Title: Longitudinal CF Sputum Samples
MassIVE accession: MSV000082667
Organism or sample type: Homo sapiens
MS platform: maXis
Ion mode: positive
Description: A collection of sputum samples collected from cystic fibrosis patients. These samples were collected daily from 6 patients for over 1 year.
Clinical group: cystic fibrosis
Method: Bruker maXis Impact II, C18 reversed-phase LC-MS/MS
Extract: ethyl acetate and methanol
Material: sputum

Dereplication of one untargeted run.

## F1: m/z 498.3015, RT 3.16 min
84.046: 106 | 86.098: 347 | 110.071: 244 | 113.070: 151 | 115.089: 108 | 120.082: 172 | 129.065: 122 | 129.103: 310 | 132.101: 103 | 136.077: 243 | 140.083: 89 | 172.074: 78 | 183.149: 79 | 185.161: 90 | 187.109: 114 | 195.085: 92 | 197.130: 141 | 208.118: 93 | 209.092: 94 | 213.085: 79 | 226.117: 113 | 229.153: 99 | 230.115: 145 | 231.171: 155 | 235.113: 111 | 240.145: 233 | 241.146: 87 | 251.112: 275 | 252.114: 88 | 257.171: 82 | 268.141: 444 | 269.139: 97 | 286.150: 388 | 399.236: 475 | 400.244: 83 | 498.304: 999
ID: Ion C22H40N7O6+, likely [M+H]+ of C22H39N7O6; structure open.
Candidates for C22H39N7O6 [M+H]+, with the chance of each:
CC(C)CC(NC(=O)C(CCCNC(=N)N)NC(=O)C1CCC(=O)N1)C(=O)NC(C(=O)O)C(C)C (in silico): 0.12
CCC(C)C(NC(=O)C(CCCNC(=N)N)NC(=O)C1CCC(=O)N1)C(=O)NC(C(=O)O)C(C)C (in silico): 0.05
none of these: 0.83

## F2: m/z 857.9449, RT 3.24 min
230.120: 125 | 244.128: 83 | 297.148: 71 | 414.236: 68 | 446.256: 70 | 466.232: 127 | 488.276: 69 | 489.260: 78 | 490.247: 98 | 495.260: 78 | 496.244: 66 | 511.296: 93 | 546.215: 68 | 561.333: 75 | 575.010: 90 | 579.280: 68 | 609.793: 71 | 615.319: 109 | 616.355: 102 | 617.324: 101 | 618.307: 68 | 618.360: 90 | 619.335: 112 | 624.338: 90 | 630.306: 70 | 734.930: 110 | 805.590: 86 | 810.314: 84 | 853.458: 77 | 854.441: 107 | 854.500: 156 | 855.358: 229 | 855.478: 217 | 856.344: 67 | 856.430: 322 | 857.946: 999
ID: Not annotated.

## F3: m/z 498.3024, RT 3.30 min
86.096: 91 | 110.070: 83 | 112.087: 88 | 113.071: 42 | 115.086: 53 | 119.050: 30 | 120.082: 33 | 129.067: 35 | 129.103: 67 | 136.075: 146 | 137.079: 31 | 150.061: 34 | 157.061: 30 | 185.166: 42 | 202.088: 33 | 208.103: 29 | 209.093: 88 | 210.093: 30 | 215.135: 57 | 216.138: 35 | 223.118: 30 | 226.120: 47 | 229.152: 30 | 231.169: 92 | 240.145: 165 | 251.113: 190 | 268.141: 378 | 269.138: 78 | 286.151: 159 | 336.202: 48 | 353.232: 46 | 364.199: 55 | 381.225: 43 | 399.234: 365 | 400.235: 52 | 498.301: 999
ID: Ion C22H40N7O6+, likely [M+H]+ of C22H39N7O6; structure open.
Candidates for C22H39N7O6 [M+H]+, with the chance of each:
CC(C)CC(NC(=O)C(CCCNC(=N)N)NC(=O)C1CCC(=O)N1)C(=O)NC(C(=O)O)C(C)C (in silico): 0.12
CCC(C)C(NC(=O)C(CCCNC(=N)N)NC(=O)C1CCC(=O)N1)C(=O)NC(C(=O)O)C(C)C (in silico): 0.05
none of these: 0.83

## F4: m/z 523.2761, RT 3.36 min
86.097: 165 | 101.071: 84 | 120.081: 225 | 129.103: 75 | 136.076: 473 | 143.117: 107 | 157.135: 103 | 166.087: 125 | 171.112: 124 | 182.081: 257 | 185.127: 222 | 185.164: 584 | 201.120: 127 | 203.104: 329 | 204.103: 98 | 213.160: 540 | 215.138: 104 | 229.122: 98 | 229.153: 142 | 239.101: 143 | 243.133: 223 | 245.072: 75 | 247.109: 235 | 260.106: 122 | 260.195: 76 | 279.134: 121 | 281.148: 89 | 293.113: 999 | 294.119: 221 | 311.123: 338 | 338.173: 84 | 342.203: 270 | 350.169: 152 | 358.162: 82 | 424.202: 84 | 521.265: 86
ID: Assigned ions: 311.123 C14H19N2O6+, 293.113 C14H17N2O5+, 213.160 C11H21N2O2+, 185.164 C10H21N2O+, 182.081 C9H12NO3+, 136.076 C8H10NO+. Ion C25H39N4O8+, likely [M+H]+ of C25H38N4O8; structure open.

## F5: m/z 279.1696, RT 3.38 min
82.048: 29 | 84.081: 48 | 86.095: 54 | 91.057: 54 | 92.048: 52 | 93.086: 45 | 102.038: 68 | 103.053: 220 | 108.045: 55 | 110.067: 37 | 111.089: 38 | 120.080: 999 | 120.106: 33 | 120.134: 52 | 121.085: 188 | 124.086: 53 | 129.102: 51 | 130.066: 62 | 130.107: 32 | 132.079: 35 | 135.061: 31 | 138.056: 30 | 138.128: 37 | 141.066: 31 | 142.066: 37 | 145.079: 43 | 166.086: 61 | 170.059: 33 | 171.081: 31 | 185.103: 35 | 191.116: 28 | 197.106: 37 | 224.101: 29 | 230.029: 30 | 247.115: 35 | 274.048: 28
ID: Main product ions: 166.086 C9H12NO2+, 129.102 C6H13N2O+, 120.080 C8H10N+, 92.048 C6H6N+, 84.081 C5H10N+. Ion C15H23N2O3+, likely [M+H]+ of C15H22N2O3; structure open.
Candidates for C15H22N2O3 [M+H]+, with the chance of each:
H-Phe-Leu-OH, CC(C)CC(NC(=O)C(N)Cc1ccccc1)C(=O)O: 0.15
Phenylalanylisoleucine, CCC(C)C(NC(=O)C(N)Cc1ccccc1)C(=O)O: 0.04
none of these: 0.81

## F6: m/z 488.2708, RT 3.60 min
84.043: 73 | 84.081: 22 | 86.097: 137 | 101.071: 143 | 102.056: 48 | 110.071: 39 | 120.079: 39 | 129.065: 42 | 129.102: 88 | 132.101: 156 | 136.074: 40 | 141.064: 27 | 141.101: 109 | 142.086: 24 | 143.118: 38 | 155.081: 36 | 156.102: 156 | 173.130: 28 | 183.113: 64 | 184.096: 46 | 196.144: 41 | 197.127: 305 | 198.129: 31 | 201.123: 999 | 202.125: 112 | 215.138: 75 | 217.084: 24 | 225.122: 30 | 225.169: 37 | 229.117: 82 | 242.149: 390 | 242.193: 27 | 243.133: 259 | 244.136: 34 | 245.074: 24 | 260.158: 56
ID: Assigned ions: 242.149 C11H20N3O3+, 201.123 C9H17N2O3+. The ion is C21H38N5O8+.

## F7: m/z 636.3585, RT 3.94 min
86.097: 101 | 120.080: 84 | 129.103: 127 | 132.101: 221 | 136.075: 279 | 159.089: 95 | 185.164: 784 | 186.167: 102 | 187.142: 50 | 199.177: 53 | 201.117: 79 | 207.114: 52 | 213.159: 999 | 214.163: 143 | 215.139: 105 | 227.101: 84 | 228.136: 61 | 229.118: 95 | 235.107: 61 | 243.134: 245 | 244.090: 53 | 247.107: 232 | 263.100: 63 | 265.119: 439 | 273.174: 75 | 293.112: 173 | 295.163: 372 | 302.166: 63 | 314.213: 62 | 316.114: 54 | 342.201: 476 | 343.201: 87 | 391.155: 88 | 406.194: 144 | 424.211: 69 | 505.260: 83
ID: Ion C31H50N5O9+, likely [M+H]+ of C31H49N5O9; structure open.

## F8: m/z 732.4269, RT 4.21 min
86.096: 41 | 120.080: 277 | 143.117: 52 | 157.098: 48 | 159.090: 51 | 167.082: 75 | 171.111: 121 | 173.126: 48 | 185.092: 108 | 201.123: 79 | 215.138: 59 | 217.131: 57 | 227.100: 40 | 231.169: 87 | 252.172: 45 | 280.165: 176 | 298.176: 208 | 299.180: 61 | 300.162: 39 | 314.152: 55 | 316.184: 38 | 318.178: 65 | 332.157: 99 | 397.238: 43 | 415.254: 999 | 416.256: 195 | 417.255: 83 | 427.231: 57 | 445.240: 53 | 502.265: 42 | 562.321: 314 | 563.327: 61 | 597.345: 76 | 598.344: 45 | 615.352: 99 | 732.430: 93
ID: Fragment formulas: 562.321 C28H44N5O7+, 415.254 C19H35N4O6+, 332.157 C12H22N5O6+, 280.165 C14H22N3O3+, 185.092 C8H13N2O3+, 120.080 C8H10N+. Ion C36H58N7O9+, likely [M+H]+ of C36H57N7O9; structure open.

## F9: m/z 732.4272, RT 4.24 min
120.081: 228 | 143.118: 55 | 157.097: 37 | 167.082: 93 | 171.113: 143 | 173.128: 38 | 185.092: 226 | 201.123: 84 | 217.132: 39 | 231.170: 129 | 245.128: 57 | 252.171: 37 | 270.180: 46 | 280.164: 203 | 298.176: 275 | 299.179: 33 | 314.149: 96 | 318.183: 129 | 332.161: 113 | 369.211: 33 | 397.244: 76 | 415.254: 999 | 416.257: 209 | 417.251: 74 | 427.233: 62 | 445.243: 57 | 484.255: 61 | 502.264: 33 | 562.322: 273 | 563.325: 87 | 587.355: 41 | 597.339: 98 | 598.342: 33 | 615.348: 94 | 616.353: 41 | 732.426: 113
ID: Main product ions: 562.322 C28H44N5O7+, 415.254 C19H35N4O6+, 185.092 C8H13N2O3+, 120.081 C8H10N+. Ion C36H58N7O9+, likely [M+H]+ of C36H57N7O9; structure open.

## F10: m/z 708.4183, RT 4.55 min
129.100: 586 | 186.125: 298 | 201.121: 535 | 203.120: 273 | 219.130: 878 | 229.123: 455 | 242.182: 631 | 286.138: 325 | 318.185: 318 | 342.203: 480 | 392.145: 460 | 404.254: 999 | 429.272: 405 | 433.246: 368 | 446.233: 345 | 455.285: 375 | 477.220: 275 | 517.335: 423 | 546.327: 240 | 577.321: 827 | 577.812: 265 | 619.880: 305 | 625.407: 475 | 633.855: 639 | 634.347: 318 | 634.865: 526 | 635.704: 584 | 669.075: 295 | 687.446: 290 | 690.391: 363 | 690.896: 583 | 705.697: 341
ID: No annotation.

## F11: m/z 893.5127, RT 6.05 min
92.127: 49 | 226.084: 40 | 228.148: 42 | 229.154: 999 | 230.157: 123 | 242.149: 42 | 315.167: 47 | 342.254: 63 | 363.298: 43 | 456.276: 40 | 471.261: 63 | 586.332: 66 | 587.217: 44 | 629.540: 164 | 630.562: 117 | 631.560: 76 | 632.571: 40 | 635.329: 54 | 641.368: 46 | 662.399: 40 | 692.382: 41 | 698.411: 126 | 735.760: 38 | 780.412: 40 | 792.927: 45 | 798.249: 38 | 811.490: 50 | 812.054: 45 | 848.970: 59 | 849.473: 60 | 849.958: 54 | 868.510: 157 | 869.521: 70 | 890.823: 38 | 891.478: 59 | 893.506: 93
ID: Not annotated.

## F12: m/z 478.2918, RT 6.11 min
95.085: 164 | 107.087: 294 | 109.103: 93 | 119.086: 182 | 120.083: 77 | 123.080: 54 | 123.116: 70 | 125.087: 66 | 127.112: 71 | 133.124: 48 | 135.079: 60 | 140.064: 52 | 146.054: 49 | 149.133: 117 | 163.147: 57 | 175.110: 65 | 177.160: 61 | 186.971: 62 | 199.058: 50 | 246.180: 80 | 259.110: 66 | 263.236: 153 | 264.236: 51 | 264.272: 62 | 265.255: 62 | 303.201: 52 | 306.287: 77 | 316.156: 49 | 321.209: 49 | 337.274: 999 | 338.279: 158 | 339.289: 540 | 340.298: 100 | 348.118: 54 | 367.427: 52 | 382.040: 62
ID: Fragment formulas: 339.289 C21H39O3+, 337.274 C21H37O3+, 263.236 C18H31O+, 127.112 C8H15O+, 119.086 C9H11+, 95.085 C7H11+. Lipid: LPE 18:2 (C23H44NO7P, [M+H]+). The chain is known only by its carbons and double bonds.

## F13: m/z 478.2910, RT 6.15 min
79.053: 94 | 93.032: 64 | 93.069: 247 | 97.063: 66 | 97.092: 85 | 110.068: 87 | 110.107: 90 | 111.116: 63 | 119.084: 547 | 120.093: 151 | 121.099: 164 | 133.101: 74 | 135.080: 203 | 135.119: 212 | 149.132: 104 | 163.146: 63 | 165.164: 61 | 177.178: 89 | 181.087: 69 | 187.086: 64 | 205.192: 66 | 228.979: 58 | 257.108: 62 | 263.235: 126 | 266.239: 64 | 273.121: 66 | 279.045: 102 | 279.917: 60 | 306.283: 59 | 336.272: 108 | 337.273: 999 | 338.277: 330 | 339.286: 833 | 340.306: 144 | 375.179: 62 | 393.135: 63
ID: Main product ions: 337.273 C21H37O3+, 135.080 C9H11O+, 93.069 C7H9+. lysophosphatidylethanolamine; LPE 18:2; C23H44NO7P; [M+H]+.

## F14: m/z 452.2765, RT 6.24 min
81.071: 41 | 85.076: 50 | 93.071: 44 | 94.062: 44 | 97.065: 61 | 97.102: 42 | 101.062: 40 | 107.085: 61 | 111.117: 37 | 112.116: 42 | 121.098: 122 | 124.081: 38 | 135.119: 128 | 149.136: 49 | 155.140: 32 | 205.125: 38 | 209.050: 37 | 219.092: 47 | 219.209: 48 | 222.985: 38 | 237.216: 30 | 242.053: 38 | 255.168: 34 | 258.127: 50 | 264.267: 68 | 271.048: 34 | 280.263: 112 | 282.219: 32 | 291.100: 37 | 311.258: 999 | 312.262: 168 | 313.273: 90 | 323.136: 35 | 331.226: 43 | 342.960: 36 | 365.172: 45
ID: Assigned ions: 313.273 C19H37O3+, 311.258 C19H35O3+, 280.263 C18H34NO+, 264.267 C18H34N+. [M+H]+ of LPE 16:1, C21H42NO7P (rule-based lipid annotation).

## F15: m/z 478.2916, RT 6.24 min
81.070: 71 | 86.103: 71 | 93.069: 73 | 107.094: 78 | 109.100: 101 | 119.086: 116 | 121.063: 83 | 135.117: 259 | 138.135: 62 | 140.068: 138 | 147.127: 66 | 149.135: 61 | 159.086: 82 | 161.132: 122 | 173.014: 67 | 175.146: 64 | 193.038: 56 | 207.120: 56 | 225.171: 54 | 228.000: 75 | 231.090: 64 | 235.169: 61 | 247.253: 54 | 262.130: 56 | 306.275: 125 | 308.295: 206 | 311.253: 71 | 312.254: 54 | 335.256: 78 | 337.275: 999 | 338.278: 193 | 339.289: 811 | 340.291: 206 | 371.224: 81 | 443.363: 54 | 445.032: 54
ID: Main product ions: 339.289 C21H39O3+, 308.295 C20H38NO+, 135.117 C10H15+. [M+H]+ of LPE 18:2, C23H44NO7P (rule-based lipid annotation).

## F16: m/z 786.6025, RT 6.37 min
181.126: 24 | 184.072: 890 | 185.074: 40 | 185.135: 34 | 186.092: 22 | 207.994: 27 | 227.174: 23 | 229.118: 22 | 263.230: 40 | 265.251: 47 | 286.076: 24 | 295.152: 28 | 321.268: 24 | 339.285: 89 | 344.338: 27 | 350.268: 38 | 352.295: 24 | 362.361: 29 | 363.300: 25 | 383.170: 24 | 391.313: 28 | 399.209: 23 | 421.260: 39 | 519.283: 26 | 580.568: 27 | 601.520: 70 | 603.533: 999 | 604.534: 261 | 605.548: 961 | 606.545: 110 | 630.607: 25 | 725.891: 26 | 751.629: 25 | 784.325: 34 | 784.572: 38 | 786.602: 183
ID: Main product ions: 605.548 C39H73O4+, 603.533 C39H71O4+. Lipid: PC 36:2 (C44H84NO8P, [M+H]+).

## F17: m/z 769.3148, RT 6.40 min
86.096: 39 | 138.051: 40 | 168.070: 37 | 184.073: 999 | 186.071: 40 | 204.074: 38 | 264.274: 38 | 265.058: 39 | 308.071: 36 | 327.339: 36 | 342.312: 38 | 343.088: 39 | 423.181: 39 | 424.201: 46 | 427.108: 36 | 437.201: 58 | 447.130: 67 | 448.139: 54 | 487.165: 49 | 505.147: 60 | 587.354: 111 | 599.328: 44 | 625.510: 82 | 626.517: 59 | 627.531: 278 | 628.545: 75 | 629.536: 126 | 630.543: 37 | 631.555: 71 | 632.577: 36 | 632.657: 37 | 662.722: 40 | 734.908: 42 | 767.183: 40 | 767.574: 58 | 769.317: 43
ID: Unknown.

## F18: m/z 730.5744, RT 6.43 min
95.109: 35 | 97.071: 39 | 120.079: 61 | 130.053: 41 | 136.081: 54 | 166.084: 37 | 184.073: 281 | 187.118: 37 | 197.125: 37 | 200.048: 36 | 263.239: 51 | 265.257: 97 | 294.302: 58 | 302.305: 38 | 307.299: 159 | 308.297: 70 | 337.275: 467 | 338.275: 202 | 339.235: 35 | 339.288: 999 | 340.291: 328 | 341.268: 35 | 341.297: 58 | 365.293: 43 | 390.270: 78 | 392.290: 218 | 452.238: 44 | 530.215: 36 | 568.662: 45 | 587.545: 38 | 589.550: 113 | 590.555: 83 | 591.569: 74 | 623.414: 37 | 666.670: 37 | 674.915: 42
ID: Assigned ions: 392.290 C20H43NO4P+, 339.288 C21H39O3+, 307.299 C21H39O+, 184.073 C5H15NO4P+. The ion is C41H81NO7P+.
